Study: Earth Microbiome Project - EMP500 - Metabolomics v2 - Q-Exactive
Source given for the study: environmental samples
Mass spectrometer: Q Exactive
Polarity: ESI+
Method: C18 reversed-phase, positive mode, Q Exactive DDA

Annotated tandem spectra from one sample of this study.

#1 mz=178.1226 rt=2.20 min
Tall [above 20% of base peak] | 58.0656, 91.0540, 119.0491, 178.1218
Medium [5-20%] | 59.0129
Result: Composition C11H16NO+; not identified further. Likely class: Benzene and substituted derivatives. Confidence 1.00.
Peak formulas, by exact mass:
  58.0656 = C3H8N+
  91.0540 = C7H7+ loss of C4H9NO
  119.0491 = C8H7O+ loss of C3H9N
  178.1218 = C11H16NO+ precursor
Chance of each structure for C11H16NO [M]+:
  (3-formylphenyl)methyl-trimethylazanium, C[N+](C)(C)Cc1cccc(C=O)c1 (34%)
  (2-formylphenyl)methyl-trimethylazanium, C[N+](C)(C)Cc1ccccc1C=O (27%)
  trimethyl(phenacyl)azanium, C[N+](C)(C)CC(=O)c1ccccc1 (16%)
  (4-formylphenyl)methyl-trimethylazanium, C[N+](C)(C)Cc1ccc(C=O)cc1 (4%)
  not listed (19%)

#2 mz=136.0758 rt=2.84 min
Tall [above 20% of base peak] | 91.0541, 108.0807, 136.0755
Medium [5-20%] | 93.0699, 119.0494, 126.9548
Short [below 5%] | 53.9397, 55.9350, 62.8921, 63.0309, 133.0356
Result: Composition C8H10NO+; not identified further. Confidence 1.00.
Peak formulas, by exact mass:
  91.0541 = C7H7+ loss of CH3NO
  93.0699 = C7H9+ loss of HNCO
  108.0807 = C7H10N+ loss of CO
  119.0494 = C8H7O+ loss of NH3
  136.0755 = C8H10NO+ precursor

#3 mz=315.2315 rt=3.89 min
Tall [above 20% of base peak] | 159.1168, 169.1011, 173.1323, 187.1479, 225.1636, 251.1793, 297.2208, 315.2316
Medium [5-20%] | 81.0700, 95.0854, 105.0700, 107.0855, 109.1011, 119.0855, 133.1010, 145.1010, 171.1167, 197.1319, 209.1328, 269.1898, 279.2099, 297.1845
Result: Composition C21H31O2+; not identified further. Confidence 1.00.
Peak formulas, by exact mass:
  81.0700 = C6H9+
  95.0854 = C7H11+
  105.0700 = C8H9+
  107.0855 = C8H11+
  109.1011 = C8H13+
  119.0855 = C9H11+
  133.1010 = C10H13+
  145.1010 = C11H13+
  159.1168 = C12H15+
  169.1011 = C13H13+
  171.1167 = C13H15+
  173.1323 = C13H17+
  187.1479 = C14H19+
  197.1319 = C15H17+
  225.1636 = C17H21+ loss of C4H10O2
  251.1793 = C19H23+ loss of C2H8O2
  269.1898 = C19H25O+ loss of C2H6O
  279.2099 = C21H27+ loss of 2 H2O
  297.2208 = C21H29O+ loss of H2O
  315.2316 = C21H31O2+ precursor
Chance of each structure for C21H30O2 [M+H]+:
  CC(=O)C1CCC2=C3CC=C4CC(O)CCC4(C)C3CCC21C (17%)
  not listed (83%)

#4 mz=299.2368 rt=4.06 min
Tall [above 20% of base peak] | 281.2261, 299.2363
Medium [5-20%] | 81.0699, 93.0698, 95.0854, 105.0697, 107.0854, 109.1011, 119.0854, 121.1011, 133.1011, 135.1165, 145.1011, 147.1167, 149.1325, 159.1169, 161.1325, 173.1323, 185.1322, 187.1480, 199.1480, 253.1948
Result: Composition C21H31O+; not identified further. Likely class: Steroids and steroid derivatives. Confidence 1.00.
Peak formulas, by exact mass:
  81.0699 = C6H9+
  93.0698 = C7H9+
  95.0854 = C7H11+
  105.0697 = C8H9+
  107.0854 = C8H11+
  109.1011 = C8H13+
  119.0854 = C9H11+
  133.1011 = C10H13+
  135.1165 = C10H15+
  145.1011 = C11H13+
  147.1167 = C11H15+
  149.1325 = C11H17+
  159.1169 = C12H15+
  161.1325 = C12H17+
  173.1323 = C13H17+
  185.1322 = C14H17+
  187.1480 = C14H19+
  199.1480 = C15H19+
  253.1948 = C19H25+ loss of C2H6O
  281.2261 = C21H29+ loss of H2O
  299.2363 = C21H31O+ precursor
Chance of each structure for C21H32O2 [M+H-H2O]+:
  5beta-pregnan-3,20-dione, CC(=O)C1CCC2C3CCC4CC(=O)CCC4(C)C3CCC12C (29%)
  C=C1CCC2C3CCC4CC(C)(O)CCC4(C=O)C3CCC12C (4%)
  not listed (67%)

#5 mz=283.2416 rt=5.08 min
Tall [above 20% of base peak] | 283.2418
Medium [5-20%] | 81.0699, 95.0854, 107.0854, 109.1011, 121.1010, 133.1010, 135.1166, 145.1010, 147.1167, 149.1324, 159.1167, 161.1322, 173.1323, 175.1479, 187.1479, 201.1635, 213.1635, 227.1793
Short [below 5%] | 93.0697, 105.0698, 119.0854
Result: Composition C21H31+; not identified further. Confidence 0.95.
Peak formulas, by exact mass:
  81.0699 = C6H9+
  93.0697 = C7H9+
  95.0854 = C7H11+
  105.0698 = C8H9+
  107.0854 = C8H11+
  109.1011 = C8H13+
  119.0854 = C9H11+
  133.1010 = C10H13+
  135.1166 = C10H15+
  145.1010 = C11H13+
  147.1167 = C11H15+
  149.1324 = C11H17+
  159.1167 = C12H15+
  161.1322 = C12H17+
  173.1323 = C13H17+
  175.1479 = C13H19+
  187.1479 = C14H19+ loss of C7H12
  201.1635 = C15H21+ loss of C6H10
  213.1635 = C16H21+ loss of C5H10
  227.1793 = C17H23+ loss of C4H8
  283.2418 = C21H31+ precursor
Chance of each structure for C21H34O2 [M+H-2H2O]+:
  C=CC1CCC2C3C(O)CC4CC(O)CCC4(C)C3CCC12C (16%)
  C=CC1CCC2C3CCC4CC(O)CCC4(C)C3CC(O)C12C (9%)
  not listed (75%)

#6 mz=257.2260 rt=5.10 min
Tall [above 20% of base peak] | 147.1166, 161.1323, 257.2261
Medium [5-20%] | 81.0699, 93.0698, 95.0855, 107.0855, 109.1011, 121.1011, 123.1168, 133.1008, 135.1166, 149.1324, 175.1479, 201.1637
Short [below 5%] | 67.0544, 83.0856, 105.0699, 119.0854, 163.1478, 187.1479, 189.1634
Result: Composition C19H29+; not identified further. Likely class: Steroids and steroid derivatives. Confidence 1.00.
Peak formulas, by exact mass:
  67.0544 = C5H7+
  81.0699 = C6H9+
  83.0856 = C6H11+
  93.0698 = C7H9+
  95.0855 = C7H11+
  105.0699 = C8H9+
  107.0855 = C8H11+
  109.1011 = C8H13+
  119.0854 = C9H11+
  123.1168 = C9H15+
  133.1008 = C10H13+
  135.1166 = C10H15+
  147.1166 = C11H15+
  149.1324 = C11H17+
  161.1323 = C12H17+ loss of C7H12
  163.1478 = C12H19+ loss of C7H10
  175.1479 = C13H19+ loss of C6H10
  187.1479 = C14H19+ loss of C5H10
  189.1634 = C14H21+ loss of C5H8
  201.1637 = C15H21+ loss of C4H8
  257.2261 = C19H29+ precursor
Chance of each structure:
  Androstane-3,17-diol, CC12CCC3C(CCC4CC(O)CCC43C)C1CCC2O as [M+H-2H2O]+ (12%)
  CC12CCCC1C1CC=C3CC(O)CCC3(C)C1CC2 as [M+H-H2O]+ (9%)
  CC12CCCC=C1CCC1C2CCC2(C)C(O)CCC12 as [M+H-H2O]+ (9%)
  not listed (70%)

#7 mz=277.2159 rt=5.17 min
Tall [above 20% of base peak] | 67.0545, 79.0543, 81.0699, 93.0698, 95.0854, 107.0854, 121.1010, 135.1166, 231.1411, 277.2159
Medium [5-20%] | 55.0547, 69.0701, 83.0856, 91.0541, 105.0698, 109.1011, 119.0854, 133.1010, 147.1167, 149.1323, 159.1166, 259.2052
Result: Composition C18H29O2+; not identified further. Confidence 1.00.
Peak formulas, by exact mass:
  55.0547 = C4H7+
  67.0545 = C5H7+
  69.0701 = C5H9+
  79.0543 = C6H7+
  81.0699 = C6H9+
  83.0856 = C6H11+
  91.0541 = C7H7+
  93.0698 = C7H9+
  95.0854 = C7H11+
  105.0698 = C8H9+
  107.0854 = C8H11+
  109.1011 = C8H13+
  119.0854 = C9H11+
  133.1010 = C10H13+
  135.1166 = C10H15+
  147.1167 = C11H15+
  149.1323 = C11H17+
  159.1166 = C12H15+
  259.2052 = C18H27O+ loss of H2O
  277.2159 = C18H29O2+ precursor

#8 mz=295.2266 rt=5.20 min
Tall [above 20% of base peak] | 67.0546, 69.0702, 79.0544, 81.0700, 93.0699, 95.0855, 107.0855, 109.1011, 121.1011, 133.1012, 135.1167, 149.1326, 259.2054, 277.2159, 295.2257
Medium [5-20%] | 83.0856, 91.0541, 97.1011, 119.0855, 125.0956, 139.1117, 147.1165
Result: Composition C18H31O3+; not identified further. Confidence 1.00.
Peak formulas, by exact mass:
  67.0546 = C5H7+
  69.0702 = C5H9+
  79.0544 = C6H7+
  81.0700 = C6H9+
  83.0856 = C6H11+
  91.0541 = C7H7+
  93.0699 = C7H9+
  95.0855 = C7H11+
  97.1011 = C7H13+
  107.0855 = C8H11+
  109.1011 = C8H13+
  119.0855 = C9H11+
  125.0956 = C8H13O+
  133.1012 = C10H13+
  135.1167 = C10H15+
  139.1117 = C9H15O+
  147.1165 = C11H15+
  149.1326 = C11H17+
  259.2054 = C18H27O+ loss of 2 H2O
  277.2159 = C18H29O2+ loss of H2O
  295.2257 = C18H31O3+ precursor

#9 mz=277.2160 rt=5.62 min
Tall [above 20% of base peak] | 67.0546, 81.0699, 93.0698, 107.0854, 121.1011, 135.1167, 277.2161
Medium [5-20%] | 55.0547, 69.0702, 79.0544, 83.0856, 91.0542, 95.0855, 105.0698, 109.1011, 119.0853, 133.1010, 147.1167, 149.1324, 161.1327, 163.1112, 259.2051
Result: Composition C18H29O2+; not identified further. Confidence 1.00.
Peak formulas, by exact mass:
  55.0547 = C4H7+
  67.0546 = C5H7+
  69.0702 = C5H9+
  79.0544 = C6H7+
  81.0699 = C6H9+
  83.0856 = C6H11+
  91.0542 = C7H7+
  93.0698 = C7H9+
  95.0855 = C7H11+
  105.0698 = C8H9+
  107.0854 = C8H11+
  109.1011 = C8H13+
  119.0853 = C9H11+
  133.1010 = C10H13+
  135.1167 = C10H15+
  147.1167 = C11H15+
  149.1324 = C11H17+
  161.1327 = C12H17+
  163.1112 = C11H15O+
  259.2051 = C18H27O+ loss of H2O
  277.2161 = C18H29O2+ precursor

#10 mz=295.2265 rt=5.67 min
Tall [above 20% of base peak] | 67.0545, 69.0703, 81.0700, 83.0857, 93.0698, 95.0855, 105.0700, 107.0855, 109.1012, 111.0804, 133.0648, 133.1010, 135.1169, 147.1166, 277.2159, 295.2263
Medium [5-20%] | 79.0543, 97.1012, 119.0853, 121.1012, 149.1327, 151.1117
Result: Ion C18H31O3+, likely [M+H]+ of C18H30O3; structure open. Confidence 0.88.
Peak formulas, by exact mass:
  67.0545 = C5H7+
  69.0703 = C5H9+
  79.0543 = C6H7+
  81.0700 = C6H9+
  83.0857 = C6H11+
  93.0698 = C7H9+
  95.0855 = C7H11+
  97.1012 = C7H13+
  105.0700 = C8H9+
  107.0855 = C8H11+
  109.1012 = C8H13+
  111.0804 = C7H11O+
  119.0853 = C9H11+
  133.0648 = C9H9O+
  133.1010 = C10H13+
  135.1169 = C10H15+
  147.1166 = C11H15+
  149.1327 = C11H17+
  151.1117 = C10H15O+
  277.2159 = C18H29O2+ loss of H2O
  295.2263 = C18H31O3+ precursor

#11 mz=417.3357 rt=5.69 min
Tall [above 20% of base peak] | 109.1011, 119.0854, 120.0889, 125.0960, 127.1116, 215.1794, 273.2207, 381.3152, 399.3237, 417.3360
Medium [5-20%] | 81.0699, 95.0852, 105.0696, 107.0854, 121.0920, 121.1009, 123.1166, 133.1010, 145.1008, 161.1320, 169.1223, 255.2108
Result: Composition C27H45O3+; not identified further. Confidence 1.00.
Peak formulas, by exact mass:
  81.0699 = C6H9+
  95.0852 = C7H11+
  105.0696 = C8H9+
  107.0854 = C8H11+
  109.1011 = C8H13+
  119.0854 = C9H11+
  123.1166 = C9H15+
  125.0960 = C8H13O+
  127.1116 = C8H15O+
  133.1010 = C10H13+
  145.1008 = C11H13+
  161.1320 = C12H17+
  169.1223 = C10H17O2+
  215.1794 = C16H23+
  255.2108 = C19H27+
  273.2207 = C19H29O+
  381.3152 = C27H41O+ loss of 2 H2O
  417.3360 = C27H45O3+ precursor
Chance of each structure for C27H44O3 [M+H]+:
  Tigogenin, CC1CCC2(OC1)OC1CC3C4CCC5CC(O)CCC5(C)C4CCC3(C)C1C2C (11%)
  CC1=C(CCC(C)CO)OC2CC3C4CCC5CC(O)CCC5(C)C4CCC3(C)C12 (8%)
  not listed (81%)

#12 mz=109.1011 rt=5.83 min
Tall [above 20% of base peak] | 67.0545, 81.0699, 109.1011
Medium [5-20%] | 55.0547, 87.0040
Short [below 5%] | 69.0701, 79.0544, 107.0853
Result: Composition C8H13+; not identified further. Confidence 1.00.
Peak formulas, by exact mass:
  55.0547 = C4H7+ loss of C4H6
  67.0545 = C5H7+ loss of C3H6
  79.0544 = C6H7+ loss of C2H6
  81.0699 = C6H9+ loss of C2H4
  109.1011 = C8H13+ precursor

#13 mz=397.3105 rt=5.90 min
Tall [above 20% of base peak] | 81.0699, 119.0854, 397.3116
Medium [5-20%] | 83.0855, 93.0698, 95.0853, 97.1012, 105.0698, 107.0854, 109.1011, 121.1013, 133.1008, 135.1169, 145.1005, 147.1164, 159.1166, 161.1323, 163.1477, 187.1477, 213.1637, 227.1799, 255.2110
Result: Composition C27H41O2+; not identified further. Likely class: Steroids and steroid derivatives. Confidence 1.00.
Peak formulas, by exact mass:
  81.0699 = C6H9+
  83.0855 = C6H11+
  93.0698 = C7H9+
  95.0853 = C7H11+
  97.1012 = C7H13+
  105.0698 = C8H9+
  107.0854 = C8H11+
  109.1011 = C8H13+
  119.0854 = C9H11+
  133.1008 = C10H13+
  135.1169 = C10H15+
  145.1005 = C11H13+
  147.1164 = C11H15+
  159.1166 = C12H15+
  161.1323 = C12H17+
  163.1477 = C12H19+
  187.1477 = C14H19+
  213.1637 = C16H21+
  227.1799 = C17H23+
  255.2110 = C19H27+
  397.3116 = C27H41O2+ precursor

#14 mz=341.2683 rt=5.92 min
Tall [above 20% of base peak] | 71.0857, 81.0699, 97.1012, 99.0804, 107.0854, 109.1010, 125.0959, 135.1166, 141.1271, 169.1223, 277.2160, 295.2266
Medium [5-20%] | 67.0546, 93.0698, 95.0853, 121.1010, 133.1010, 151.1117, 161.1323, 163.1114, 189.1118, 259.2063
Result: Composition C20H37O4+; not identified further. Confidence 1.00.
Peak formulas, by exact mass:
  67.0546 = C5H7+
  71.0857 = C5H11+
  81.0699 = C6H9+
  93.0698 = C7H9+
  95.0853 = C7H11+
  97.1012 = C7H13+
  99.0804 = C6H11O+
  107.0854 = C8H11+
  109.1010 = C8H13+
  125.0959 = C8H13O+
  133.1010 = C10H13+
  135.1166 = C10H15+
  141.1271 = C9H17O+
  151.1117 = C10H15O+
  161.1323 = C12H17+
  163.1114 = C11H15O+
  169.1223 = C10H17O2+
  189.1118 = C9H17O4+
  259.2063 = C18H27O+ loss of C2H10O3
  277.2160 = C18H29O2+ loss of C2H8O2
  295.2266 = C18H31O3+ loss of C2H6O

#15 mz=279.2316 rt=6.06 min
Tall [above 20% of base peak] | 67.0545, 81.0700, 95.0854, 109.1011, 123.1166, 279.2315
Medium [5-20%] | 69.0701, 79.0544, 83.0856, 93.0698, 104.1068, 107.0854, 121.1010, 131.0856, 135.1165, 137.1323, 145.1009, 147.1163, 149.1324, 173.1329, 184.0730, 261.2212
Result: Composition C18H31O2+; not identified further. Likely class: Fatty Acyls. Confidence 1.00.
Peak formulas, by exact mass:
  67.0545 = C5H7+
  69.0701 = C5H9+
  79.0544 = C6H7+
  81.0700 = C6H9+
  83.0856 = C6H11+
  93.0698 = C7H9+
  95.0854 = C7H11+
  107.0854 = C8H11+
  109.1011 = C8H13+
  123.1166 = C9H15+
  131.0856 = C10H11+
  135.1165 = C10H15+
  137.1323 = C10H17+
  145.1009 = C11H13+
  147.1163 = C11H15+
  149.1324 = C11H17+
  261.2212 = C18H29O+ loss of H2O
  279.2315 = C18H31O2+ precursor

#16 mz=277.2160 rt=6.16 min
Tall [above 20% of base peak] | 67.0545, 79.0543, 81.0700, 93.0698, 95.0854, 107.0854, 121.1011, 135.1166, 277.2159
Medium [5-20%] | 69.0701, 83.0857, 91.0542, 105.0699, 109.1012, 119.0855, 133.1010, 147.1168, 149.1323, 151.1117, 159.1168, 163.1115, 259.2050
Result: Composition C18H29O2+; not identified further. Confidence 1.00.
Peak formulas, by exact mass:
  67.0545 = C5H7+
  69.0701 = C5H9+
  79.0543 = C6H7+
  81.0700 = C6H9+
  83.0857 = C6H11+
  91.0542 = C7H7+
  93.0698 = C7H9+
  95.0854 = C7H11+
  105.0699 = C8H9+
  107.0854 = C8H11+
  109.1012 = C8H13+
  119.0855 = C9H11+
  133.1010 = C10H13+
  135.1166 = C10H15+
  147.1168 = C11H15+
  149.1323 = C11H17+
  151.1117 = C10H15O+
  159.1168 = C12H15+
  163.1115 = C11H15O+
  259.2050 = C18H27O+ loss of H2O
  277.2159 = C18H29O2+ precursor

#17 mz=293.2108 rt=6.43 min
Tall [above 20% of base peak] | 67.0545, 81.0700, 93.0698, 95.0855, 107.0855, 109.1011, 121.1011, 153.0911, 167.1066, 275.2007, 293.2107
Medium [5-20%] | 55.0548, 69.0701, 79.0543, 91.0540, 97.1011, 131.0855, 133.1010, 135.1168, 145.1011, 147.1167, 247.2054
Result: Composition C18H29O3+; not identified further. Likely class: Fatty Acyls. Confidence 1.00.
Peak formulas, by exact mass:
  55.0548 = C4H7+
  67.0545 = C5H7+
  69.0701 = C5H9+
  79.0543 = C6H7+
  81.0700 = C6H9+
  91.0540 = C7H7+
  93.0698 = C7H9+
  95.0855 = C7H11+
  97.1011 = C7H13+
  107.0855 = C8H11+
  109.1011 = C8H13+
  131.0855 = C10H11+
  133.1010 = C10H13+
  135.1168 = C10H15+
  145.1011 = C11H13+
  147.1167 = C11H15+
  153.0911 = C9H13O2+
  167.1066 = C10H15O2+
  247.2054 = C17H27O+ loss of CH2O2
  275.2007 = C18H27O2+ loss of H2O
  293.2107 = C18H29O3+ precursor

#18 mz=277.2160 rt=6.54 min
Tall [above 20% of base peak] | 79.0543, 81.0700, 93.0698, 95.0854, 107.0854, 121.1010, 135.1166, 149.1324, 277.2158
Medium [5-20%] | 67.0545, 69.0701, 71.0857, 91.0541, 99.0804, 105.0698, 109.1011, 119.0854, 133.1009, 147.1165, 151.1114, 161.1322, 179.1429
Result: Composition C18H29O2+; not identified further. Confidence 1.00.
Peak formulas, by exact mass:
  67.0545 = C5H7+
  69.0701 = C5H9+
  71.0857 = C5H11+
  79.0543 = C6H7+
  81.0700 = C6H9+
  91.0541 = C7H7+
  93.0698 = C7H9+
  95.0854 = C7H11+
  99.0804 = C6H11O+
  105.0698 = C8H9+
  107.0854 = C8H11+
  109.1011 = C8H13+
  119.0854 = C9H11+
  133.1009 = C10H13+
  135.1166 = C10H15+
  147.1165 = C11H15+
  149.1324 = C11H17+
  151.1114 = C10H15O+
  161.1322 = C12H17+
  179.1429 = C12H19O+ loss of C6H10O
  277.2158 = C18H29O2+ precursor

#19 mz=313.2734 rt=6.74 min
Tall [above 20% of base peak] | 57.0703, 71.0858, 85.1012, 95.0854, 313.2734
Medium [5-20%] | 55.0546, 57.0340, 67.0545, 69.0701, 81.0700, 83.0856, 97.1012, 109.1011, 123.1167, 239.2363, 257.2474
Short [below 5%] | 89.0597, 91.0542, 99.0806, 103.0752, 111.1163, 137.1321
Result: Composition C19H37O3+; not identified further. Likely class: Glycerolipids. Confidence 1.00.
Peak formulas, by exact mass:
  55.0546 = C4H7+
  57.0340 = C3H5O+
  57.0703 = C4H9+
  67.0545 = C5H7+
  69.0701 = C5H9+
  71.0858 = C5H11+
  81.0700 = C6H9+
  83.0856 = C6H11+
  85.1012 = C6H13+
  91.0542 = C7H7+
  95.0854 = C7H11+
  97.1012 = C7H13+
  103.0752 = C5H11O2+
  109.1011 = C8H13+
  123.1167 = C9H15+
  137.1321 = C10H17+
  239.2363 = C16H31O+ loss of C3H6O2
  257.2474 = C16H33O2+ loss of C3H4O
  313.2734 = C19H37O3+ precursor

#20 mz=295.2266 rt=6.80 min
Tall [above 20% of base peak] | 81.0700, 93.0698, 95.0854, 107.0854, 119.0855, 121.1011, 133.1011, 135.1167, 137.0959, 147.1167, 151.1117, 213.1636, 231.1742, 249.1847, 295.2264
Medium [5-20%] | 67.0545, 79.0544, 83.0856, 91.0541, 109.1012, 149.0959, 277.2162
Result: Composition C18H31O3+; not identified further. Confidence 1.00.
Peak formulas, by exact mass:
  67.0545 = C5H7+
  79.0544 = C6H7+
  81.0700 = C6H9+
  83.0856 = C6H11+
  91.0541 = C7H7+
  93.0698 = C7H9+
  95.0854 = C7H11+
  107.0854 = C8H11+
  109.1012 = C8H13+
  119.0855 = C9H11+
  133.1011 = C10H13+
  135.1167 = C10H15+
  137.0959 = C9H13O+
  147.1167 = C11H15+
  149.0959 = C10H13O+
  151.1117 = C10H15O+
  213.1636 = C16H21+ loss of C2H10O3
  231.1742 = C16H23O+ loss of C2H8O2
  249.1847 = C16H25O2+ loss of C2H6O
  277.2162 = C18H29O2+ loss of H2O
  295.2264 = C18H31O3+ precursor
